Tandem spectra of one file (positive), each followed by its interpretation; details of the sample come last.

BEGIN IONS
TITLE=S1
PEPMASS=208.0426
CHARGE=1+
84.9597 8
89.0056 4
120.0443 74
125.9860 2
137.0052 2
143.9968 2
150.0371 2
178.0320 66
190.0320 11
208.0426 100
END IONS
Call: The ion is C10H10NO2S+. RT = 2.8 min.
Annotated peaks: 89.0056 C3H5OS+; 120.0443 C7H6NO+ (loss of C3H4OS); 178.0320 C9H8NOS+ (loss of CH2O); 190.0320 C10H8NOS+ (loss of H2O); 208.0426 C10H10NO2S+ (precursor)

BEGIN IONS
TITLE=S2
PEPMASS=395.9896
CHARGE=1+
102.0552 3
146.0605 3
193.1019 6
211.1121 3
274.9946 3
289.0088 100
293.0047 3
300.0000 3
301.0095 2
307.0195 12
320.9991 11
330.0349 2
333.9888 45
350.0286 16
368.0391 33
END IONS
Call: No confident match or formula. RT = 2.8 min

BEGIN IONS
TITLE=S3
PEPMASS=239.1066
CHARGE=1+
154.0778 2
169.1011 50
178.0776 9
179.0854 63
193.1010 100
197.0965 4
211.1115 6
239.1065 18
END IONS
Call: The ion is C16H15O2+. RT = 2.8 min.
Annotated peaks: 169.1011 C13H13+ (loss of C3H2O2); 179.0854 C14H11+ (loss of C2H4O2); 193.1010 C15H13+ (loss of CH2O2); 211.1115 C15H15O+ (loss of CO); 239.1065 C16H15O2+ (precursor)

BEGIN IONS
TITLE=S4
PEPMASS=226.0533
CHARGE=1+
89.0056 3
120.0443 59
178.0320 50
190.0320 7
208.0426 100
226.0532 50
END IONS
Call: C10H12NO3S+; most likely C10H11NO3S as [M+H]+. No structure assigned. RT = 2.9 min.
Annotated peaks: 120.0443 C7H6NO+; 178.0320 C9H8NOS+ (loss of CH4O2); 190.0320 C10H8NOS+ (loss of 2 H2O); 208.0426 C10H10NO2S+ (loss of H2O); 226.0532 C10H12NO3S+ (precursor)
Structure candidates for C10H11NO3S [M+H]+, most likely first: OCC1N=C(c2ccccc2O)SC1O (in silico), p=0.05; Oc1ccccc1C1=NC(C(O)O)CS1 (in silico), p=0.04; OCC1(O)CSC(c2ccccc2O)=N1 (in silico), p=0.03; none of these, p=0.88

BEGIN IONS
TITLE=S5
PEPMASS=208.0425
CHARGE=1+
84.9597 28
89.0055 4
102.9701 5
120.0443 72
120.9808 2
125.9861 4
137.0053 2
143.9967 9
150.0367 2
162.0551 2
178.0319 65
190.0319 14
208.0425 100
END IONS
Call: The ion is C10H10NO2S+. May be an in-source fragment. RT = 2.9 min.
Annotated peaks: 89.0055 C3H5OS+; 120.0443 C7H6NO+ (loss of C3H4OS); 178.0319 C9H8NOS+ (loss of CH2O); 190.0319 C10H8NOS+ (loss of H2O); 208.0425 C10H10NO2S+ (precursor)

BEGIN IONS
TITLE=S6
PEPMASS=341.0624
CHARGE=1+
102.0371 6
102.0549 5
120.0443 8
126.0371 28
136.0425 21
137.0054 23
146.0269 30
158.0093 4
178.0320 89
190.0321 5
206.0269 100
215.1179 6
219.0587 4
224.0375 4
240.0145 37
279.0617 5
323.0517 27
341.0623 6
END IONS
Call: C14H17N2O4S2+; most likely C14H16N2O4S2 as [M+H]+. No structure assigned. RT = 2.9 min.
Annotated peaks: 102.0371 C4H8NS+; 102.0549 C4H8NO2+; 120.0443 C7H6NO+; 126.0371 C6H8NS+; 136.0425 C4H10NO2S+; 137.0054 C7H5OS+; 146.0269 C5H8NO2S+; 158.0093 C6H8NS2+; 178.0320 C9H8NOS+; 190.0321 C10H8NOS+; 206.0269 C10H8NO2S+; 215.1179 C13H15N2O+; 224.0375 C10H10NO3S+; 240.0145 C10H10NO2S2+; 279.0617 C13H15N2OS2+ (loss of CH2O3); 323.0517 C14H15N2O3S2+ (loss of H2O); 341.0623 C14H17N2O4S2+ (precursor)

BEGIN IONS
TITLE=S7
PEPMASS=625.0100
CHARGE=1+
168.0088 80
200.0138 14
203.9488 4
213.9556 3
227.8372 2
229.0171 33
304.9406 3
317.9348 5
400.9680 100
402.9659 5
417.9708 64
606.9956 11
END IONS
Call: Unknown. RT = 2.9 min

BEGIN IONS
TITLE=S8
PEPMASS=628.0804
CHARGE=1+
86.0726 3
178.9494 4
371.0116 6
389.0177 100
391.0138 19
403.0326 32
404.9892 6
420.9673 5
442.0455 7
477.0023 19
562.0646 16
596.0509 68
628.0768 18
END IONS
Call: Unknown. RT = 3.0 min

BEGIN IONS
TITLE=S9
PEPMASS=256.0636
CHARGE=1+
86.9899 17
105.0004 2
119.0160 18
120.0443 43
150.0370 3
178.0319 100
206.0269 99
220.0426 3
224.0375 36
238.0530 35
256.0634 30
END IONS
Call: C11H14NO4S+; most likely C11H13NO4S as [M+H]+. No structure assigned. RT = 3.0 min.
Annotated peaks: 86.9899 C3H3OS+; 119.0160 C4H7O2S+; 120.0443 C7H6NO+; 178.0319 C9H8NOS+ (loss of C2H6O3); 206.0269 C10H8NO2S+ (loss of CH6O2); 224.0375 C10H10NO3S+ (loss of CH4O); 238.0530 C11H12NO3S+ (loss of H2O); 256.0634 C11H14NO4S+ (precursor)

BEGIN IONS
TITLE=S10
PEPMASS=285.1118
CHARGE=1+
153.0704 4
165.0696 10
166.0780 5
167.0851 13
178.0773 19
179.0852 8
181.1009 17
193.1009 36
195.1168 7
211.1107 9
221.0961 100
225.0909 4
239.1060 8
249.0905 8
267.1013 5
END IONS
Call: C17H17O4+; most likely C17H16O4 as [M+H]+. No structure assigned. RT = 3.0 min.
Annotated peaks: 165.0696 C13H9+; 167.0851 C13H11+; 178.0773 C14H10+•; 179.0852 C14H11+; 181.1009 C14H13+; 193.1009 C15H13+ (loss of C2H4O4); 195.1168 C15H15+ (loss of C2H2O4); 211.1107 C15H15O+ (loss of C2H2O3); 221.0961 C16H13O+ (loss of CH2O2 + H2O); 225.0909 C15H13O2+ (loss of C2H4O2); 239.1060 C16H15O2+ (loss of CH2O2); 249.0905 C17H13O2+ (loss of 2 H2O); 267.1013 C17H15O3+ (loss of H2O)

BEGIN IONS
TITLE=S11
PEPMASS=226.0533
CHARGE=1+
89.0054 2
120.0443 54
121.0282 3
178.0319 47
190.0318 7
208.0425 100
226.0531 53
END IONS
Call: C10H12NO3S+; most likely C10H11NO3S as [M+H]+. No structure assigned. RT = 3.0 min.
Annotated peaks: 120.0443 C7H6NO+; 178.0319 C9H8NOS+ (loss of CH4O2); 190.0318 C10H8NOS+ (loss of 2 H2O); 208.0425 C10H10NO2S+ (loss of H2O); 226.0531 C10H12NO3S+ (precursor)
Structure candidates for C10H11NO3S [M+H]+, most likely first: OCC1N=C(c2ccccc2O)SC1O (in silico), p=0.05; Oc1ccccc1C1=NC(C(O)O)CS1 (in silico), p=0.04; OCC1(O)CSC(c2ccccc2O)=N1 (in silico), p=0.03; none of these, p=0.88

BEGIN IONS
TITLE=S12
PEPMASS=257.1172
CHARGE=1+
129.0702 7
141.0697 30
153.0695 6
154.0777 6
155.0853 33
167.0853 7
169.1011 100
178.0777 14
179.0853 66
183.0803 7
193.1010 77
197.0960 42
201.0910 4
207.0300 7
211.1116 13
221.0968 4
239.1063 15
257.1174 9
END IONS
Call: The ion is C16H17O3+. RT = 3.1 min.
Annotated peaks: 129.0702 C10H9+; 141.0697 C11H9+; 153.0695 C12H9+; 155.0853 C12H11+; 167.0853 C13H11+ (loss of C3H6O3); 169.1011 C13H13+ (loss of C3H4O3); 178.0777 C14H10+•; 179.0853 C14H11+ (loss of C2H6O3); 183.0803 C13H11O+ (loss of C3H6O2); 193.1010 C15H13+ (loss of CH2O2 + H2O); 197.0960 C14H13O+ (loss of C2H4O2); 201.0910 C13H13O2+ (loss of C3H4O); 211.1116 C15H15O+ (loss of CH2O2); 221.0968 C16H13O+ (loss of 2 H2O); 239.1063 C16H15O2+ (loss of H2O); 257.1174 C16H17O3+ (precursor)
Structure candidates, most likely first: 2-(6-oxo-7,8,9,10-tetrahydrophenanthren-8a-yl)acetic acid, O=C(O)CC12CCC(=O)C=C1c1ccccc1CC2 as [M+H]+, p=0.03; 3-[1-(2-carboxyethyl)-4H-naphthalen-1-yl]propanoic acid, O=C(O)CCC1(CCC(=O)O)C=CCc2ccccc21 as [M+H-H2O]+, p=0.03; 2-(4-methyl-1,2-dihydrobenzo[f]isochromen-4-yl)acetic acid, CC1(CC(=O)O)OCCc2c1ccc1ccccc21 as [M+H]+, p=0.03; O=C(O)CC1CC2CCc3ccccc3C2=CC1=O as [M+H]+, p=0.03; none of these, p=0.88

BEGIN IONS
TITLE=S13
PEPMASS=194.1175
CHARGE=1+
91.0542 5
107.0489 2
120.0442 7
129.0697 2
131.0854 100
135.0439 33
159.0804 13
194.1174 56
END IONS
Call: The ion is C11H16NO2+. Likely class: Tetrahydroisoquinolines. RT = 3.1 min.
Annotated peaks: 91.0542 C7H7+; 120.0442 C7H6NO+ (loss of C4H10O); 131.0854 C10H11+ (loss of CH5NO2); 135.0439 C8H7O2+ (loss of C3H9N); 159.0804 C11H11O+ (loss of H2O + NH3); 194.1174 C11H16NO2+ (precursor)

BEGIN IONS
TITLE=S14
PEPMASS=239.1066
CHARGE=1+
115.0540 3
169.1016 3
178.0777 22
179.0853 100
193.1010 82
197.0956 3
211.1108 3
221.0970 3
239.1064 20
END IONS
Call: The ion is C16H15O2+. RT = 3.1 min.
Annotated peaks: 178.0777 C14H10+•; 179.0853 C14H11+ (loss of C2H4O2); 193.1010 C15H13+ (loss of CH2O2); 239.1064 C16H15O2+ (precursor)

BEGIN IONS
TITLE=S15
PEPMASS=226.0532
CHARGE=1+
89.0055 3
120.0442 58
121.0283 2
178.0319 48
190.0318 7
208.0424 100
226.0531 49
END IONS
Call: C10H12NO3S+; most likely C10H11NO3S as [M+H]+. No structure assigned. RT = 3.1 min.
Annotated peaks: 120.0442 C7H6NO+; 178.0319 C9H8NOS+ (loss of CH4O2); 190.0318 C10H8NOS+ (loss of 2 H2O); 208.0424 C10H10NO2S+ (loss of H2O); 226.0531 C10H12NO3S+ (precursor)
Structure candidates for C10H11NO3S [M+H]+, most likely first: OCC1N=C(c2ccccc2O)SC1O (in silico), p=0.05; Oc1ccccc1C1=NC(C(O)O)CS1 (in silico), p=0.04; OCC1(O)CSC(c2ccccc2O)=N1 (in silico), p=0.03; none of these, p=0.88

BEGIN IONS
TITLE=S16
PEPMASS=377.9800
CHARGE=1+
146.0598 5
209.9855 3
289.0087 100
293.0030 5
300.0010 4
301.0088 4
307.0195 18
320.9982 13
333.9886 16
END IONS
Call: No confident match or formula. RT = 3.2 min

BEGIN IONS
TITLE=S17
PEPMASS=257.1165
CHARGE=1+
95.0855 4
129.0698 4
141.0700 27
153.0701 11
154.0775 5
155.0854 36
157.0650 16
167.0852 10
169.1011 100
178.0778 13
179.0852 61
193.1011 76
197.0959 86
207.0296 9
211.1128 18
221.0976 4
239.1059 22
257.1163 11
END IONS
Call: The ion is C16H17O3+. RT = 3.2 min.
Annotated peaks: 129.0698 C10H9+; 141.0700 C11H9+; 153.0701 C12H9+; 155.0854 C12H11+; 157.0650 C11H9O+; 167.0852 C13H11+ (loss of C3H6O3); 169.1011 C13H13+ (loss of C3H4O3); 178.0778 C14H10+•; 179.0852 C14H11+ (loss of C2H6O3); 193.1011 C15H13+ (loss of CH2O2 + H2O); 197.0959 C14H13O+ (loss of C2H4O2); 239.1059 C16H15O2+ (loss of H2O); 257.1163 C16H17O3+ (precursor)
Structure candidates, most likely first: 2-(6-oxo-7,8,9,10-tetrahydrophenanthren-8a-yl)acetic acid, O=C(O)CC12CCC(=O)C=C1c1ccccc1CC2 as [M+H]+, p=0.03; 3-[1-(2-carboxyethyl)-4H-naphthalen-1-yl]propanoic acid, O=C(O)CCC1(CCC(=O)O)C=CCc2ccccc21 as [M+H-H2O]+, p=0.03; 2-(4-methyl-1,2-dihydrobenzo[f]isochromen-4-yl)acetic acid, CC1(CC(=O)O)OCCc2c1ccc1ccccc21 as [M+H]+, p=0.03; O=C(O)CC1CC2CCc3ccccc3C2=CC1=O as [M+H]+, p=0.03; none of these, p=0.88

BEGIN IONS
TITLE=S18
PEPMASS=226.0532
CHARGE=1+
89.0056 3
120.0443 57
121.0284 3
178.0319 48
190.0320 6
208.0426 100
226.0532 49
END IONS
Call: C10H12NO3S+; most likely C10H11NO3S as [M+H]+. No structure assigned. RT = 3.2 min.
Annotated peaks: 120.0443 C7H6NO+; 178.0319 C9H8NOS+ (loss of CH4O2); 190.0320 C10H8NOS+ (loss of 2 H2O); 208.0426 C10H10NO2S+ (loss of H2O); 226.0532 C10H12NO3S+ (precursor)
Structure candidates for C10H11NO3S [M+H]+, most likely first: OCC1N=C(c2ccccc2O)SC1O (in silico), p=0.05; Oc1ccccc1C1=NC(C(O)O)CS1 (in silico), p=0.04; OCC1(O)CSC(c2ccccc2O)=N1 (in silico), p=0.03; none of these, p=0.88

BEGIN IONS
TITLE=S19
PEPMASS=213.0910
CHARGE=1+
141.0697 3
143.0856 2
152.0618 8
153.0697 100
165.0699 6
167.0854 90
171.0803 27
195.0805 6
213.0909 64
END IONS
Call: The ion is C14H13O2+. RT = 3.2 min.
Annotated peaks: 153.0697 C12H9+ (loss of C2H4O2); 165.0699 C13H9+ (loss of CH4O2); 167.0854 C13H11+ (loss of CH2O2); 171.0803 C12H11O+ (loss of C2H2O); 195.0805 C14H11O+ (loss of H2O); 213.0909 C14H13O2+ (precursor)

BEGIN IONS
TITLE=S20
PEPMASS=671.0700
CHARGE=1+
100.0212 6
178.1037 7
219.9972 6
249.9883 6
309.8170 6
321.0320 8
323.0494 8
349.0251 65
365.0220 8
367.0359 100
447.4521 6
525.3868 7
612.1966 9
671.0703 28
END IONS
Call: Unknown. RT = 3.3 min

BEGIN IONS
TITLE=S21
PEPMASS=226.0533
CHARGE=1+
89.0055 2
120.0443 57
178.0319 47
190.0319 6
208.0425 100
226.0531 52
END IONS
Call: C10H12NO3S+; most likely C10H11NO3S as [M+H]+. No structure assigned. RT = 3.3 min.
Annotated peaks: 120.0443 C7H6NO+; 178.0319 C9H8NOS+ (loss of CH4O2); 190.0319 C10H8NOS+ (loss of 2 H2O); 208.0425 C10H10NO2S+ (loss of H2O); 226.0531 C10H12NO3S+ (precursor)
Structure candidates for C10H11NO3S [M+H]+, most likely first: OCC1N=C(c2ccccc2O)SC1O (in silico), p=0.05; Oc1ccccc1C1=NC(C(O)O)CS1 (in silico), p=0.04; OCC1(O)CSC(c2ccccc2O)=N1 (in silico), p=0.03; none of these, p=0.88

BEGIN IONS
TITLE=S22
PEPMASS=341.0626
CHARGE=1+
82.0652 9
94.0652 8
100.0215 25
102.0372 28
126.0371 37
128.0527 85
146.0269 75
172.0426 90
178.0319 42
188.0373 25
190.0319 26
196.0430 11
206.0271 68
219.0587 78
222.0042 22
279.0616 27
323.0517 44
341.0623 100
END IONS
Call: C14H17N2O4S2+; most likely C14H16N2O4S2 as [M+H]+. No structure assigned. Likely class: Carboxylic acids and derivatives. RT = 3.3 min.
Annotated peaks: 82.0652 C5H8N+; 94.0652 C6H8N+; 100.0215 C4H6NS+; 102.0372 C4H8NS+; 126.0371 C6H8NS+; 128.0527 C6H10NS+; 146.0269 C5H8NO2S+; 172.0426 C7H10NO2S+; 178.0319 C9H8NOS+; 188.0373 C7H10NO3S+; 190.0319 C10H8NOS+; 196.0430 C9H10NO2S+; 206.0271 C10H8NO2S+; 219.0587 C11H11N2OS+; 222.0042 C10H8NOS2+; 279.0616 C13H15N2OS2+ (loss of CH2O3); 323.0517 C14H15N2O3S2+ (loss of H2O); 341.0623 C14H17N2O4S2+ (precursor)

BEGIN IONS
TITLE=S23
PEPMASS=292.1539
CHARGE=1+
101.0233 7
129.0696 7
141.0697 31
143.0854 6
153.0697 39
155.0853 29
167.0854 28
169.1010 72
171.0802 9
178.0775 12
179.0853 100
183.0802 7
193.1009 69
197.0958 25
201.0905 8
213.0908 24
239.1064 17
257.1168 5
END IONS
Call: C16H22NO4+; most likely C16H18O4 as [M+NH4]+. No structure assigned. RT = 3.4 min.
Annotated peaks: 101.0233 C4H5O3+; 129.0696 C10H9+; 141.0697 C11H9+; 143.0854 C11H11+; 153.0697 C12H9+; 155.0853 C12H11+; 167.0854 C13H11+; 169.1010 C13H13+; 171.0802 C12H11O+; 178.0775 C14H10+•; 179.0853 C14H11+; 183.0802 C13H11O+; 193.1009 C15H13+ (loss of CH9NO4); 197.0958 C14H13O+ (loss of C2H9NO3); 201.0905 C13H13O2+ (loss of C3H9NO2); 213.0908 C14H13O2+ (loss of C2H9NO2); 239.1064 C16H15O2+ (loss of 2 H2O + NH3); 257.1168 C16H17O3+ (loss of H2O + NH3)

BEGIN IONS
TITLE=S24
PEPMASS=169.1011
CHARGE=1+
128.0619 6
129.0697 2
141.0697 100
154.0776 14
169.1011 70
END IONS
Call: The ion is C13H13+. RT = 3.4 min.
Annotated peaks: 141.0697 C11H9+ (loss of C2H4); 154.0776 C12H10+•; 169.1011 C13H13+ (precursor)

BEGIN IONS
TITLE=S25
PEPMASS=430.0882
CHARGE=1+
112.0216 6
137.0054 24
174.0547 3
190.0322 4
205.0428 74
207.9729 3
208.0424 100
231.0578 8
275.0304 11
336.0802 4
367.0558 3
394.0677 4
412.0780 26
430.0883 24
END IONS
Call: C20H20N3O4S2+; most likely C20H19N3O4S2 as [M+H]+. No structure assigned. RT = 3.4 min.
Annotated peaks: 112.0216 C5H6NS+; 137.0054 C7H5OS+; 190.0322 C10H8NOS+; 205.0428 C10H9N2OS+; 208.0424 C10H10NO2S+; 231.0578 C12H11N2OS+; 275.0304 C13H11N2OS2+; 412.0780 C20H18N3O3S2+ (loss of H2O); 430.0883 C20H20N3O4S2+ (precursor)

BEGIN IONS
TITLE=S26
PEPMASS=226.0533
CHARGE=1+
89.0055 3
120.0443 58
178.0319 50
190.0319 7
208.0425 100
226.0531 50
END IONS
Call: C10H12NO3S+; most likely C10H11NO3S as [M+H]+. No structure assigned. RT = 3.4 min.
Annotated peaks: 120.0443 C7H6NO+; 178.0319 C9H8NOS+ (loss of CH4O2); 190.0319 C10H8NOS+ (loss of 2 H2O); 208.0425 C10H10NO2S+ (loss of H2O); 226.0531 C10H12NO3S+ (precursor)
Structure candidates for C10H11NO3S [M+H]+, most likely first: OCC1N=C(c2ccccc2O)SC1O (in silico), p=0.05; Oc1ccccc1C1=NC(C(O)O)CS1 (in silico), p=0.04; OCC1(O)CSC(c2ccccc2O)=N1 (in silico), p=0.03; none of these, p=0.88

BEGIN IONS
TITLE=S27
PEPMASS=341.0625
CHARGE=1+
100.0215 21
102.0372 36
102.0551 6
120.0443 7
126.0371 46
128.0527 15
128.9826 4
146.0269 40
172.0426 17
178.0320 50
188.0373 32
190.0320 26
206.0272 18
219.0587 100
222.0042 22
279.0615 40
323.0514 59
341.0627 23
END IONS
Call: C14H17N2O4S2+; most likely C14H16N2O4S2 as [M+H]+. No structure assigned. Likely class: Carboxylic acids and derivatives. RT = 3.4 min.
Annotated peaks: 100.0215 C4H6NS+; 102.0372 C4H8NS+; 102.0551 C4H8NO2+; 120.0443 C7H6NO+; 126.0371 C6H8NS+; 128.0527 C6H10NS+; 128.9826 C5H5S2+; 146.0269 C5H8NO2S+; 172.0426 C7H10NO2S+; 178.0320 C9H8NOS+; 188.0373 C7H10NO3S+; 190.0320 C10H8NOS+; 206.0272 C10H8NO2S+; 219.0587 C11H11N2OS+; 222.0042 C10H8NOS2+; 279.0615 C13H15N2OS2+ (loss of CH2O3); 323.0514 C14H15N2O3S2+ (loss of H2O); 341.0627 C14H17N2O4S2+ (precursor)

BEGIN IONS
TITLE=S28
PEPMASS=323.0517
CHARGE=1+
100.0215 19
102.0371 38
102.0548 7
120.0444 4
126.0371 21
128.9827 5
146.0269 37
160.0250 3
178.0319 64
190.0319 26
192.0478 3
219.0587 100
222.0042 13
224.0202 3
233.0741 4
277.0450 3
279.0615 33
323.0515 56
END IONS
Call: The ion is C14H15N2O3S2+. Likely class: Carboxylic acids and derivatives. RT = 3.4 min.
Annotated peaks: 100.0215 C4H6NS+; 102.0371 C4H8NS+; 102.0548 C4H8NO2+; 120.0444 C7H6NO+; 126.0371 C6H8NS+; 128.9827 C5H5S2+; 146.0269 C5H8NO2S+; 178.0319 C9H8NOS+; 190.0319 C10H8NOS+; 219.0587 C11H11N2OS+; 222.0042 C10H8NOS2+; 233.0741 C12H13N2OS+ (loss of C2H2O2S); 279.0615 C13H15N2OS2+ (loss of CO2); 323.0515 C14H15N2O3S2+ (precursor)

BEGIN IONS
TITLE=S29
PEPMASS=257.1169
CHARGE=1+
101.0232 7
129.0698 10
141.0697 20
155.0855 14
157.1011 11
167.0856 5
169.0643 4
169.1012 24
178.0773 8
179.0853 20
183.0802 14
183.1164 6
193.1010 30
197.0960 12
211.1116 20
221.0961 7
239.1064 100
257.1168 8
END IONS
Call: The ion is C16H17O3+. RT = 3.4 min.
Annotated peaks: 101.0232 C4H5O3+; 129.0698 C10H9+; 141.0697 C11H9+; 155.0855 C12H11+; 157.1011 C12H13+; 167.0856 C13H11+ (loss of C3H6O3); 169.0643 C12H9O+ (loss of C4H8O2); 169.1012 C13H13+ (loss of C3H4O3); 179.0853 C14H11+ (loss of C2H6O3); 183.0802 C13H11O+ (loss of C3H6O2); 183.1164 C14H15+ (loss of C2H2O3); 193.1010 C15H13+ (loss of CH2O2 + H2O); 197.0960 C14H13O+ (loss of C2H4O2); 211.1116 C15H15O+ (loss of CH2O2); 221.0961 C16H13O+ (loss of 2 H2O); 239.1064 C16H15O2+ (loss of H2O); 257.1168 C16H17O3+ (precursor)
Structure candidates, most likely first: 2-(6-oxo-7,8,9,10-tetrahydrophenanthren-8a-yl)acetic acid, O=C(O)CC12CCC(=O)C=C1c1ccccc1CC2 as [M+H]+, p=0.03; 3-[1-(2-carboxyethyl)-4H-naphthalen-1-yl]propanoic acid, O=C(O)CCC1(CCC(=O)O)C=CCc2ccccc21 as [M+H-H2O]+, p=0.03; 2-(4-methyl-1,2-dihydrobenzo[f]isochromen-4-yl)acetic acid, CC1(CC(=O)O)OCCc2c1ccc1ccccc21 as [M+H]+, p=0.03; O=C(O)CC1CC2CCc3ccccc3C2=CC1=O as [M+H]+, p=0.03; none of these, p=0.88

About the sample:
Sample origin: Pseudomonas
Acquired on: Q Exactive
Study design: Bioactivity-guided fractionation of a crude Pseudomonas extract. The extract was separated by solid-phase extraction steps and numbered fractions, which were analysed by LC-MS/MS.
Fraction: 4
Title: Fractions Pseudomonas
